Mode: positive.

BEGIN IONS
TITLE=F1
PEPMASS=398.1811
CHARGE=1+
243.1381 15 C16H19O2+
271.1340 28 C17H19O3+
275.1293 16
289.1445 26 C17H21O4+
299.1287 30 C18H19O4+ loss of CH9NO4
299.1653 22
303.1239 14 C17H19O5+ loss of C2H9NO3
317.1396 55 C18H21O5+ loss of CH7NO3
317.1761 24
327.1237 16 C19H19O5+ loss of H9NO3
327.1609 19
335.1488 47 C18H23O6+ loss of CH5NO2
345.1343 48 C19H21O6+ loss of 2 H2O + NH3
345.1717 46
363.1450 100 C19H23O7+ loss of H2O + NH3
363.1827 42
381.1559 61 C19H25O8+ loss of NH3
381.1941 21
END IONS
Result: Ion C19H28NO8+, likely [M+NH4]+ of C19H24O8; structure open. (p = 0.98). RT 5.2 min.

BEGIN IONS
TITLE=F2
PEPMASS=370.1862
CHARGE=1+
229.1226 18 C15H17O2+
243.1382 25 C16H19O2+
261.1485 16 C16H21O3+
271.1329 33 C17H19O3+ loss of CH9NO4
275.1280 18 C16H19O4+ loss of C2H9NO3
289.1435 53 C17H21O4+ loss of CH7NO3
293.1386 16 C16H21O5+ loss of C2H7NO2
299.1280 18 C18H19O4+ loss of H9NO3
307.1177 14 C16H19O6+ loss of C2H9NO
307.1541 38 C17H23O5+ loss of CH5NO2
317.1385 59 C18H21O5+ loss of 2 H2O + NH3
317.1750 19
335.1117 23
335.1490 100 C18H23O6+ loss of H2O + NH3
335.1847 14
353.1221 19
353.1598 67 C18H25O7+ loss of NH3
370.1886 18 C18H28NO7+ (precursor)
END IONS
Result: Ion C18H28NO7+, likely [M+NH4]+ of C18H24O7; structure open. (p = 0.99). RT 5.2 min.

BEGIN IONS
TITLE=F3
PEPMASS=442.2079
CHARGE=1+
297.1486 30 C19H21O3+
301.1437 25 C18H21O4+
315.1592 35 C19H23O4+
325.1434 26 C20H21O4+
329.1384 30 C19H21O5+
343.1542 68 C20H23O5+ loss of CH9NO4
347.1498 33 C19H23O6+ loss of C2H9NO3
361.1271 29
361.1648 63 C20H25O6+ loss of CH7NO3
365.1601 24 C19H25O7+ loss of C2H7NO2
371.1493 40 C21H23O6+ loss of H9NO3
379.1372 24
379.1764 35 C20H27O7+ loss of CH5NO2
389.1201 21
389.1601 82 C21H25O7+ loss of 2 H2O + NH3
407.1302 34
407.1705 100 C21H27O8+ loss of H2O + NH3
425.1894 38
END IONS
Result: Ion C21H32NO9+, likely [M+NH4]+ of C21H28O9; structure open. (p = 0.98). RT 5.2 min.

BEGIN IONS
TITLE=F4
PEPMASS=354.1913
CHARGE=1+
138.0915 26
173.0960 14 C12H13O+
175.1120 13 C12H15O+
187.1118 14 C13H15O+
255.1382 20 C17H19O2+ loss of CH9NO4
259.1329 16 C16H19O3+ loss of C2H9NO3
273.1126 17 C16H17O4+ loss of C2H11NO2
273.1486 43 C17H21O3+ loss of CH7NO3
275.1644 15 C17H23O3+ loss of CH5NO3
283.1331 15 C18H19O3+ loss of H9NO3
291.1228 20 C16H19O5+ loss of C2H9NO
291.1592 29 C17H23O4+ loss of CH5NO2
301.1435 46 C18H21O4+ loss of 2 H2O + NH3
319.1176 30
319.1543 84 C18H23O5+ loss of H2O + NH3
337.1278 38
337.1651 100 C18H25O6+ loss of NH3
354.1929 17 C18H28NO6+ (precursor)
END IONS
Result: The ion is C18H28NO6+. (p = 1.00). RT 5.2 min.

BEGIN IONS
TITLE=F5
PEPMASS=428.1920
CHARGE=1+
158.0965 25 C11H12N+
212.1435 29 C15H18N+
283.1332 23 C18H19O3+
301.1437 30 C18H21O4+
329.1383 40 C19H21O5+ loss of CH9NO4
329.1751 23
333.1329 27 C18H21O6+ loss of C2H9NO3
347.1490 56 C19H23O6+ loss of CH7NO3
357.1335 27 C20H21O6+ loss of H9NO3
357.1707 21
365.1597 36 C19H25O7+ loss of CH5NO2
375.1436 71 C20H23O7+ loss of 2 H2O + NH3
375.1821 29
392.2591 22
393.1543 100 C20H25O8+ loss of H2O + NH3
393.1932 27
410.2699 74
411.1643 45 C20H27O9+ loss of NH3
END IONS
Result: The ion is C20H30NO9+. (p = 0.99). RT 5.2 min.

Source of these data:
Source given for the study: Ocean Environmental Samples
Acquired on: Q Exactive
Method: Q Exactive
Setting: ocean, CCE P2107 cruise
Dataset: 220420 CCEP2107JA EnvMetabOrbi
Repository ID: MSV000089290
